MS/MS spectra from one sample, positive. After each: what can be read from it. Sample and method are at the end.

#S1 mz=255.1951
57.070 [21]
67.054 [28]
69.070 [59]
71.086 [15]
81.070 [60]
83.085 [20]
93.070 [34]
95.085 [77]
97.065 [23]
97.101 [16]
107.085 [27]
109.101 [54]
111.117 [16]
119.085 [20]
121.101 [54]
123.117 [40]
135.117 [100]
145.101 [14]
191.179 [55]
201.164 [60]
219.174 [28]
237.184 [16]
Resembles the [M+H-H2O]+ spectrum of 8-hydroxy-8-(3-octyloxiran-2-yl)octanoic acid (CCCCCCCCC1OC1C(O)CCCCCCC(=O)O, m/z 297.2424); the precursor differs by -C3H6. Ion formula C15H27O3+. The link is tentative. RT 6.2 min.
Assigned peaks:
237.184: C15H25O2+ (H2O lost)
219.174: C15H23O+ (2 H2O lost)
201.164: C15H21+ (3 H2O lost)
191.179: C14H23+ (CH2O2 + H2O lost)
135.117: C10H15+
123.117: C9H15+
121.101: C9H13+
119.085: C9H11+
109.101: C8H13+
107.085: C8H11+
97.101: C7H13+
97.065: C6H9O+
95.085: C7H11+
93.070: C7H9+
83.085: C6H11+
81.070: C6H9+
71.086: C5H11+
69.070: C5H9+
67.054: C5H7+
57.070: C4H9+

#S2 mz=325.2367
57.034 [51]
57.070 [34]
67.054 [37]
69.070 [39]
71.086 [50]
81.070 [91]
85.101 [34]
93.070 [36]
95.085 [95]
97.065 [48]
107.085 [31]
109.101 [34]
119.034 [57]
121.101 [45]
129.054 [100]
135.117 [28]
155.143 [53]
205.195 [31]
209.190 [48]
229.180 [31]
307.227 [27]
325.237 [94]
The ion is C19H33O4+. RT 6.2 min.
Assigned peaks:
325.237: C19H33O4+ (precursor)
307.227: C19H31O3+ (H2O lost)
229.180: C13H25O3+ (C6H8O lost)
209.190: C14H25O+
205.195: C15H25+
155.143: C10H19O+
135.117: C10H15+
129.054: C6H9O3+
121.101: C9H13+
119.034: C4H7O4+
109.101: C8H13+
107.085: C8H11+
97.065: C6H9O+
95.085: C7H11+
93.070: C7H9+
85.101: C6H13+
81.070: C6H9+
71.086: C5H11+
69.070: C5H9+
67.054: C5H7+
57.070: C4H9+
57.034: C3H5O+

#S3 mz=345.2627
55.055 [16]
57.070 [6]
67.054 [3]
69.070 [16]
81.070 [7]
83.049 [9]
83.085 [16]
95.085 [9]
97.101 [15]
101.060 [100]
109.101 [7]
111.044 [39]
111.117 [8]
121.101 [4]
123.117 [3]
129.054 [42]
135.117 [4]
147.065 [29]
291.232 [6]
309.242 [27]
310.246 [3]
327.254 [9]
Ion C19H37O5+, likely [M+H]+ of C19H36O5; structure open. RT 6.2 min.
Assigned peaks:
327.254: C19H35O4+ (H2O lost)
309.242: C19H33O3+ (2 H2O lost)
291.232: C19H31O2+ (3 H2O lost)
147.065: C6H11O4+
135.117: C10H15+
129.054: C6H9O3+
121.101: C9H13+
111.117: C8H15+
111.044: C6H7O2+
109.101: C8H13+
101.060: C5H9O2+
97.101: C7H13+
95.085: C7H11+
83.085: C6H11+
83.049: C5H7O+
81.070: C6H9+
69.070: C5H9+
57.070: C4H9+
55.055: C4H7+

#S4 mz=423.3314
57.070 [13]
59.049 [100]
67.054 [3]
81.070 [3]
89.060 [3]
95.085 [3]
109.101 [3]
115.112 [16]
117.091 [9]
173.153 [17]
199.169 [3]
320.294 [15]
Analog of PPG (7) (CC(O)COC(C)COC(C)COC(C)COC(C)COC(C)COC(C)CO); mass difference -1.9793, +CH2 -O. Likely C22H46O7, observed as [M+H]+. The formula is firmer than the structure. RT 6.2 min.
Assigned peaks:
173.153: C10H21O2+
117.091: C6H13O2+
115.112: C7H15O+
89.060: C4H9O2+
59.049: C3H7O+
57.070: C4H9+

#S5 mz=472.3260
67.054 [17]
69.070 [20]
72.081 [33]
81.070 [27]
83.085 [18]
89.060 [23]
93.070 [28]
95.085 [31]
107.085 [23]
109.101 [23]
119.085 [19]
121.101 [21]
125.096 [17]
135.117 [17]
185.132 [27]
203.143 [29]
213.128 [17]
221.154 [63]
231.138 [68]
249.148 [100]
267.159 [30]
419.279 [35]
The ion is C25H46NO7+. RT 6.2 min.
Assigned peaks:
419.279: C25H39O5+ (2 H2O + NH3 lost)
267.159: C15H23O4+
249.148: C15H21O3+
231.138: C15H19O2+
221.154: C14H21O2+
213.128: C15H17O+
203.143: C14H19O+
185.132: C14H17+
135.117: C10H15+
125.096: C8H13O+
121.101: C9H13+
119.085: C9H11+
109.101: C8H13+
107.085: C8H11+
95.085: C7H11+
93.070: C7H9+
83.085: C6H11+
81.070: C6H9+
69.070: C5H9+
67.054: C5H7+

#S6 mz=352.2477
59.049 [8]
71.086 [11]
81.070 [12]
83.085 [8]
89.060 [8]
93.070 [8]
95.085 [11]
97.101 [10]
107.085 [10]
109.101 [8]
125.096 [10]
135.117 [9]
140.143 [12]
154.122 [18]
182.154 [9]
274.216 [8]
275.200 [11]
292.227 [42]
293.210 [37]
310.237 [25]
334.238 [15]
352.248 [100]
The ion is C20H34NO4+. RT 6.3 min.
Assigned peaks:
352.248: C20H34NO4+ (precursor)
334.238: C20H32NO3+ (H2O lost)
310.237: C18H32NO3+ (C2H2O lost)
292.227: C18H30NO2+ (C2H4O2 lost)
275.200: C18H27O2+ (C2H7NO2 lost)
274.216: C18H28NO+ (C2H6O3 lost)
182.154: C11H20NO+
154.122: C9H16NO+
140.143: C9H18N+
135.117: C10H15+
125.096: C8H13O+
109.101: C8H13+
107.085: C8H11+
97.101: C7H13+
95.085: C7H11+
93.070: C7H9+
83.085: C6H11+
81.070: C6H9+
71.086: C5H11+
59.049: C3H7O+

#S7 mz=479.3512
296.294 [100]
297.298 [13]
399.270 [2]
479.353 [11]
No annotation. RT 6.3 min.

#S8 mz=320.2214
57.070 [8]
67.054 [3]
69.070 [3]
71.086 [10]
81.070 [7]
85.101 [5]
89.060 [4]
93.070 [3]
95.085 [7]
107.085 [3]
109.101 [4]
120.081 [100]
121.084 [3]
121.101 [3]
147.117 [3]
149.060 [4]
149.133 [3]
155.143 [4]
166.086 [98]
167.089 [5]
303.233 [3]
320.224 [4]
Putatively Phe-C10:0 (C19H29NO3, [M+H]+): N(C(=O)CCCCCCCCC)C(Cc1ccccc1)C(=O)O. RT 6.3 min.
Assigned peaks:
320.224: C19H30NO3+ (precursor)
166.086: C9H12NO2+ (piece *NC(Cc1ccccc1)C(=O)O)
155.143: C10H19O+ (piece *C(=O)CCCCCCCCC)
149.060: C9H9O2+ (piece *C(Cc1ccccc1)C(=O)O)
121.101: C9H13+
120.081: C8H10N+ phenylalanine immonium
109.101: C8H13+
107.085: C8H11+
95.085: C7H11+
93.070: C7H9+
85.101: C6H13+
81.070: C6H9+
71.086: C5H11+ (piece *CCCCC)
69.070: C5H9+
67.054: C5H7+
57.070: C4H9+ (piece *CCCC)

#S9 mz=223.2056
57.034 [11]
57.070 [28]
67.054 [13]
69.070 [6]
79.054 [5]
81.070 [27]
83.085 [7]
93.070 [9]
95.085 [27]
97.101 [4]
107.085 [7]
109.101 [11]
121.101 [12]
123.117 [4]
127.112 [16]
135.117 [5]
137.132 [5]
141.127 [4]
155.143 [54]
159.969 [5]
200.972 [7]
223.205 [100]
The ion is C15H27O+. RT 6.4 min.
Assigned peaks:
223.205: C15H27O+ (precursor)
155.143: C10H19O+ (C5H8 lost)
141.127: C9H17O+ (C6H10 lost)
137.132: C10H17+ (C5H10O lost)
135.117: C10H15+ (C5H12O lost)
127.112: C8H15O+ (C7H12 lost)
123.117: C9H15+
121.101: C9H13+
109.101: C8H13+
107.085: C8H11+
97.101: C7H13+
95.085: C7H11+
93.070: C7H9+
83.085: C6H11+
81.070: C6H9+
79.054: C6H7+
69.070: C5H9+
67.054: C5H7+
57.070: C4H9+
57.034: C3H5O+

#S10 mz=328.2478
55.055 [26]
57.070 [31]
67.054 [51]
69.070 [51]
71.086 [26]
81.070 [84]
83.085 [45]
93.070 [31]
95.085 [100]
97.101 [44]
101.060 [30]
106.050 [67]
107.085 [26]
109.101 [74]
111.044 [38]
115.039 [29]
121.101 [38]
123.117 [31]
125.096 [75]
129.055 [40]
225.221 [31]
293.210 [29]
The ion is C18H34NO4+. RT 6.4 min.
Assigned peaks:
293.210: C18H29O3+ (H2O + NH3 lost)
225.221: C15H29O+
129.055: C6H9O3+
125.096: C8H13O+
123.117: C9H15+
121.101: C9H13+
115.039: C5H7O3+
111.044: C6H7O2+
109.101: C8H13+
107.085: C8H11+
101.060: C5H9O2+
97.101: C7H13+
95.085: C7H11+
93.070: C7H9+
83.085: C6H11+
81.070: C6H9+
71.086: C5H11+
69.070: C5H9+
67.054: C5H7+
57.070: C4H9+
55.055: C4H7+

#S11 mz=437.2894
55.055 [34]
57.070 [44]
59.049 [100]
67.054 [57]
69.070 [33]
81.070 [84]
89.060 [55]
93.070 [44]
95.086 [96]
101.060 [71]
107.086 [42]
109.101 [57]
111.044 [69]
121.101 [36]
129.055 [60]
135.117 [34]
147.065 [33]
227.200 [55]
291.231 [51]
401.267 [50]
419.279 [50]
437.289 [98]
Ion formula probably C25H41O6+. Another ion of the same compound would help confirm this. RT 6.4 min.
Assigned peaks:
437.289: C25H41O6+ (precursor)
419.279: C25H39O5+ (H2O lost)
401.267: C25H37O4+ (2 H2O lost)
291.231: C19H31O2+
227.200: C14H27O2+
147.065: C6H11O4+
135.117: C10H15+
129.055: C6H9O3+
121.101: C9H13+
111.044: C6H7O2+
109.101: C8H13+
107.086: C8H11+
101.060: C5H9O2+
95.086: C7H11+
93.070: C7H9+
81.070: C6H9+
69.070: C5H9+
67.054: C5H7+
59.049: C3H7O+
57.070: C4H9+
55.055: C4H7+

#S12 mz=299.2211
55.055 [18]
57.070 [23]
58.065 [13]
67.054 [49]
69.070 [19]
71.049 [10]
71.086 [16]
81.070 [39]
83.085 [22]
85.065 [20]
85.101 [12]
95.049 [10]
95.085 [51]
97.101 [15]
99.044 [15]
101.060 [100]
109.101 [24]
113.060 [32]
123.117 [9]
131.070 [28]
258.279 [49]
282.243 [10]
The ion is C17H31O4+. RT 6.4 min.
Assigned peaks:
131.070: C6H11O3+
123.117: C9H15+
113.060: C6H9O2+
109.101: C8H13+
101.060: C5H9O2+
99.044: C5H7O2+
97.101: C7H13+
95.085: C7H11+
95.049: C6H7O+
85.101: C6H13+
85.065: C5H9O+
83.085: C6H11+
81.070: C6H9+
71.086: C5H11+
71.049: C4H7O+
69.070: C5H9+
67.054: C5H7+
57.070: C4H9+
55.055: C4H7+

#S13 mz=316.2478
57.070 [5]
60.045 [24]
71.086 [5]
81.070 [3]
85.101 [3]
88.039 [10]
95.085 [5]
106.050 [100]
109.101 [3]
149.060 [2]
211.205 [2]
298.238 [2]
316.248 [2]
Level 2: C17H33NO4 | [M+H]+ | CCCCCCCCCCCCCC(=O)NC(CO)C(=O)O Chain, branch and double-bond positions are not determined. RT 6.4 min.
Assigned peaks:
316.248: C17H34NO4+ (precursor)
298.238: C17H32NO3+ (H2O lost)
211.205: C14H27O+
109.101: C8H13+
106.050: C3H8NO3+
95.085: C7H11+
88.039: C3H6NO2+
85.101: C6H13+
81.070: C6H9+
71.086: C5H11+
60.045: C2H6NO+
57.070: C4H9+

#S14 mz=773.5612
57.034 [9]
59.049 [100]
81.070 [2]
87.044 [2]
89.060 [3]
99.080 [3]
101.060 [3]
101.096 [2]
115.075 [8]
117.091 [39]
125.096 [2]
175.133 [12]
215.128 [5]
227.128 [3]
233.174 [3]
The ion is C39H81O14+. Class: Organooxygen compounds. RT 6.5 min.
Assigned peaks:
215.128: C11H19O4+
175.133: C9H19O3+
117.091: C6H13O2+
115.075: C6H11O2+
59.049: C3H7O+
57.034: C3H5O+

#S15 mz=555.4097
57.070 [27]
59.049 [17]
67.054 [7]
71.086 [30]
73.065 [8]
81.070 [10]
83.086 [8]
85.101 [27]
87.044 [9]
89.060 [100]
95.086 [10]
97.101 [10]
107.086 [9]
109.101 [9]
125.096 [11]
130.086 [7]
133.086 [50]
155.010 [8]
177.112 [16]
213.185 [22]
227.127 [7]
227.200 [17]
Ion C28H59O10+, likely [M+H]+ of C28H58O10; structure open. Class: Organooxygen compounds. RT 6.5 min.
Assigned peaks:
227.200: C14H27O2+
227.127: C12H19O4+
213.185: C13H25O2+
177.112: C8H17O4+
133.086: C6H13O3+
125.096: C8H13O+
109.101: C8H13+
107.086: C8H11+
97.101: C7H13+
95.086: C7H11+
89.060: C4H9O2+
87.044: C4H7O2+
85.101: C6H13+
83.086: C6H11+
81.070: C6H9+
73.065: C4H9O+
71.086: C5H11+
67.054: C5H7+
59.049: C3H7O+
57.070: C4H9+
Ranked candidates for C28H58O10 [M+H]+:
CCCCCCCCCCOCCOCCOCCOCCOCCOCCOCCOCCOCCO: 52%
CC(C)CCCCCCCOCCOCCOCCOCCOCCOCCOCCOCCOCCO: 6%
other: 42%

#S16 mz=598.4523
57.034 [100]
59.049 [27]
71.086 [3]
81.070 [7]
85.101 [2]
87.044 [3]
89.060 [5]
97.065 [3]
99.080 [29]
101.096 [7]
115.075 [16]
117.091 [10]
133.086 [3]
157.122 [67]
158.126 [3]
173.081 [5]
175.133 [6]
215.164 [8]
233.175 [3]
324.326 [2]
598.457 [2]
Ion C30H64NO10+, likely [M+NH4]+ of C30H60O10; structure open. Class: Organooxygen compounds. RT 6.6 min.
Assigned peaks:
598.457: C30H64NO10+ (precursor)
215.164: C12H23O3+
175.133: C9H19O3+
173.081: C8H13O4+
157.122: C9H17O2+
117.091: C6H13O2+
115.075: C6H11O2+
101.096: C6H13O+
99.080: C6H11O+
89.060: C4H9O2+
81.070: C6H9+
59.049: C3H7O+
57.034: C3H5O+
Ranked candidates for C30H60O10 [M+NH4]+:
C=CCOCC(C)OCC(C)OCC(C)OCC(C)OCC(C)OCC(C)OCC(C)OCC(C)OCC(C)O (in silico): 18%
C=CCOC(C)COC(C)COC(C)COC(C)COC(C)COC(C)COC(C)COC(C)COC(C)CO (in silico): 5%
other: 77%

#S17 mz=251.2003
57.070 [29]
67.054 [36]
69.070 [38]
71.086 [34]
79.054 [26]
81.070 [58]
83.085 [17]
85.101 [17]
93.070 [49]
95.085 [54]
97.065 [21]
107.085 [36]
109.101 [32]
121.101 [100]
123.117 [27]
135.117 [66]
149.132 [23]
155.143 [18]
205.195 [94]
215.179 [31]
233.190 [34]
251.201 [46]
The ion is C16H27O2+. RT 6.6 min.
Assigned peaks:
251.201: C16H27O2+ (precursor)
233.190: C16H25O+ (H2O lost)
215.179: C16H23+ (2 H2O lost)
205.195: C15H25+ (CH2O2 lost)
155.143: C10H19O+ (C6H8O lost)
149.132: C11H17+
135.117: C10H15+
123.117: C9H15+
121.101: C9H13+
109.101: C8H13+
107.085: C8H11+
97.065: C6H9O+
95.085: C7H11+
93.070: C7H9+
85.101: C6H13+
83.085: C6H11+
81.070: C6H9+
79.054: C6H7+
71.086: C5H11+
69.070: C5H9+
67.054: C5H7+
57.070: C4H9+

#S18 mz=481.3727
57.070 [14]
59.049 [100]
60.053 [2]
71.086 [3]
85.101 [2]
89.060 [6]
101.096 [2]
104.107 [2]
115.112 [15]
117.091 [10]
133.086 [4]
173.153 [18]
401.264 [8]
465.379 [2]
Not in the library, but it fragments like PPG (8) (CC(O)COC(C)COC(C)COC(C)COC(C)COC(C)COC(C)COC(C)CO) offset by -1.9793 = +CH2 -O. Ion C25H53O8+, neutral C25H52O8. The scaffold is a hypothesis. RT 6.6 min.
Assigned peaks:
173.153: C10H21O2+
117.091: C6H13O2+
115.112: C7H15O+
101.096: C6H13O+
59.049: C3H7O+
57.070: C4H9+

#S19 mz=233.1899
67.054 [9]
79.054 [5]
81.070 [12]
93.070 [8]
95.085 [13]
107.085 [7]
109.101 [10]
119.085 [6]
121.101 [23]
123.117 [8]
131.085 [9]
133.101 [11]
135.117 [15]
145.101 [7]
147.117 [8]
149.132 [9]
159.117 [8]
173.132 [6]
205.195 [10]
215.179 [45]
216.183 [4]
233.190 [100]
The ion is C16H25O+. Possibly formed in the source. May be an in-source fragment of S17. RT 6.6 min.
Assigned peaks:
233.190: C16H25O+ (precursor)
215.179: C16H23+ (H2O lost)
205.195: C15H25+ (CO lost)
173.132: C13H17+ (C3H8O lost)
159.117: C12H15+ (C4H10O lost)
149.132: C11H17+ (C5H8O lost)
147.117: C11H15+ (C5H10O lost)
145.101: C11H13+ (C5H12O lost)
135.117: C10H15+ (C6H10O lost)
133.101: C10H13+
131.085: C10H11+
123.117: C9H15+
121.101: C9H13+
119.085: C9H11+
109.101: C8H13+
107.085: C8H11+
95.085: C7H11+
93.070: C7H9+
81.070: C6H9+
79.054: C6H7+
67.054: C5H7+

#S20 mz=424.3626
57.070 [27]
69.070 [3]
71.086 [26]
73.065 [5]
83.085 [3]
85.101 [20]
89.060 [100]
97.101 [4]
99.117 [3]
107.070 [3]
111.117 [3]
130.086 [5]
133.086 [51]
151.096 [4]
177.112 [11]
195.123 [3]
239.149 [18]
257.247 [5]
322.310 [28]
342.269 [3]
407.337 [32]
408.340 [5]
The ion is C22H50NO6+. Class: Organooxygen compounds. RT 6.6 min.
Assigned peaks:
407.337: C22H47O6+ (NH3 lost)
322.310: C21H40NO+
239.149: C10H23O6+
151.096: C6H15O4+
97.101: C7H13+
85.101: C6H13+
73.065: C4H9O+
71.086: C5H11+
57.070: C4H9+

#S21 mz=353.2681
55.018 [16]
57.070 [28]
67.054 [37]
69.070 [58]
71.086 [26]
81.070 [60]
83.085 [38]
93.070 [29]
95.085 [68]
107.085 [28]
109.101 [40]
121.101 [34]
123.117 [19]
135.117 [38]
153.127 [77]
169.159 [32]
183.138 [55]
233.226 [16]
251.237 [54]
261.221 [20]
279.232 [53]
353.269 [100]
The ion is C21H37O4+. RT 6.6 min.
Assigned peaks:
353.269: C21H37O4+ (precursor)
279.232: C18H31O2+ (C3H6O2 lost)
261.221: C18H29O+ (C3H8O3 lost)
251.237: C17H31O+
233.226: C17H29+
183.138: C11H19O2+
169.159: C11H21O+
153.127: C10H17O+
135.117: C10H15+
123.117: C9H15+
121.101: C9H13+
109.101: C8H13+
107.085: C8H11+
95.085: C7H11+
93.070: C7H9+
83.085: C6H11+
81.070: C6H9+
71.086: C5H11+
69.070: C5H9+
67.054: C5H7+
57.070: C4H9+
55.018: C3H3O+

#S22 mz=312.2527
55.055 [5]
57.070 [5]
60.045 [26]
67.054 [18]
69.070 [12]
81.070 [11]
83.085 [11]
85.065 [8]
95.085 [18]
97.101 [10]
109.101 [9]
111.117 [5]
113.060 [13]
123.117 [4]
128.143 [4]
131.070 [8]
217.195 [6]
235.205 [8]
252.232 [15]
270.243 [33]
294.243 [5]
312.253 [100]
The ion is C18H34NO3+. RT 6.7 min.
Assigned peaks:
312.253: C18H34NO3+ (precursor)
294.243: C18H32NO2+ (H2O lost)
270.243: C16H32NO2+ (C2H2O lost)
252.232: C16H30NO+ (C2H4O2 lost)
235.205: C16H27O+ (C2H7NO2 lost)
217.195: C16H25+ (C2H9NO3 lost)
131.070: C6H11O3+
128.143: C8H18N+
123.117: C9H15+
113.060: C6H9O2+
111.117: C8H15+
109.101: C8H13+
97.101: C7H13+
95.085: C7H11+
85.065: C5H9O+
83.085: C6H11+
81.070: C6H9+
69.070: C5H9+
67.054: C5H7+
60.045: C2H6NO+
57.070: C4H9+
55.055: C4H7+

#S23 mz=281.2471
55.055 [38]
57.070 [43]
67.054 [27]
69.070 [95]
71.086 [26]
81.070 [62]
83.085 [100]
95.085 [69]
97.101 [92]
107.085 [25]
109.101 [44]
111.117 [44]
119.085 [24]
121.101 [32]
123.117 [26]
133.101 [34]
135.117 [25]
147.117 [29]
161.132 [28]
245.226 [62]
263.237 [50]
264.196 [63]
FA 18:2, C18H32O2, [M+H]+ (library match). Class: fatty acid. RT 6.7 min.
Assigned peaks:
263.237: C18H31O+ (H2O lost)
245.226: C18H29+ (2 H2O lost)
147.117: C11H15+
135.117: C10H15+
133.101: C10H13+
123.117: C9H15+
121.101: C9H13+
119.085: C9H11+
111.117: C8H15+
109.101: C8H13+
107.085: C8H11+
97.101: C7H13+
95.085: C7H11+
83.085: C6H11+
81.070: C6H9+
71.086: C5H11+
69.070: C5H9+
67.054: C5H7+
57.070: C4H9+

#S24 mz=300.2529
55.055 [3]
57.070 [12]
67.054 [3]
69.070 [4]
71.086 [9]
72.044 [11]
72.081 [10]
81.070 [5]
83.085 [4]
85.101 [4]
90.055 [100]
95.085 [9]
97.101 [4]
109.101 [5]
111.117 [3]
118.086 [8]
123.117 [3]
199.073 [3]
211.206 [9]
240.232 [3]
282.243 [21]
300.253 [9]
Ion C17H34NO3+, likely [M+H]+ of C17H33NO3; structure open. Class: Carboxylic acids and derivatives. RT 6.8 min.
Assigned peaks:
300.253: C17H34NO3+ (precursor)
282.243: C17H32NO2+ (H2O lost)
211.206: C14H27O+ (C3H7NO2 lost)
118.086: C5H12NO2+
109.101: C8H13+
95.085: C7H11+
90.055: C3H8NO2+
85.101: C6H13+
81.070: C6H9+
72.081: C4H10N+
72.044: C3H6NO+
71.086: C5H11+
57.070: C4H9+
Ranked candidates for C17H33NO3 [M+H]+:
3-(tetradecanoylamino)propanoic acid, CCCCCCCCCCCCCC(=O)NCCC(=O)O: 37%
other: 63%

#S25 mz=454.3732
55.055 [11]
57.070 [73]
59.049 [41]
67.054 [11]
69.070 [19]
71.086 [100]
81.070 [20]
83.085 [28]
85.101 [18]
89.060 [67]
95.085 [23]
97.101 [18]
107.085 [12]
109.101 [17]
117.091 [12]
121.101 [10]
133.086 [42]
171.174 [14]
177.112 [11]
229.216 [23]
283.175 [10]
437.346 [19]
Ion C23H52NO7+, likely [M+NH4]+ of C23H48O7; structure open. Class: Organooxygen compounds. RT 6.8 min.
Assigned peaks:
437.346: C23H49O7+ (NH3 lost)
283.175: C12H27O7+
229.216: C14H29O2+
177.112: C8H17O4+
171.174: C11H23O+
133.086: C6H13O3+
121.101: C9H13+
117.091: C6H13O2+
109.101: C8H13+
107.085: C8H11+
97.101: C7H13+
95.085: C7H11+
89.060: C4H9O2+
85.101: C6H13+
83.085: C6H11+
81.070: C6H9+
71.086: C5H11+
69.070: C5H9+
67.054: C5H7+
59.049: C3H7O+
57.070: C4H9+
55.055: C4H7+
Ranked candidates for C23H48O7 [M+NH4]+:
CCCCCCCCOCC(C)OCC(C)OCC(C)OCCOCCOCCO (in silico): 18%
other: 82%

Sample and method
Source given for the study: built environment
Mass spectrometer: Q Exactive
Preparation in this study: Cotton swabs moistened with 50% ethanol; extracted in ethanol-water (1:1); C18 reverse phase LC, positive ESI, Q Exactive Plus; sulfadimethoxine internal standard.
Sample metadata: setting: office building; material: metal surface swab; surface location: stair_handrail; method: C18 positive ESI Q Exactive Plus; extract: 50% ethanol
Study: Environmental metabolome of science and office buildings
Tags: built environment
